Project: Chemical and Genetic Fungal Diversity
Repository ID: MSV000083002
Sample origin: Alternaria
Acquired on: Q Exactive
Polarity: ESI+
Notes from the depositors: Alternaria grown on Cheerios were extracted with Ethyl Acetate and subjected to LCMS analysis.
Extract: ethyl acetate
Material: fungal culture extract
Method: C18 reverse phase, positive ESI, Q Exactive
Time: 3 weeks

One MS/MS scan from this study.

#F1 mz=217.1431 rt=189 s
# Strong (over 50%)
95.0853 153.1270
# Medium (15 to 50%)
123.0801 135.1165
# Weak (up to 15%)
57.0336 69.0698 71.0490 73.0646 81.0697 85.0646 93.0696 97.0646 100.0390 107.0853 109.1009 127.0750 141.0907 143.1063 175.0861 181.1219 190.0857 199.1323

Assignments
F1 (217.1431): C11H21O4+; most likely C11H20O4 as [M+H]+. No structure assigned.
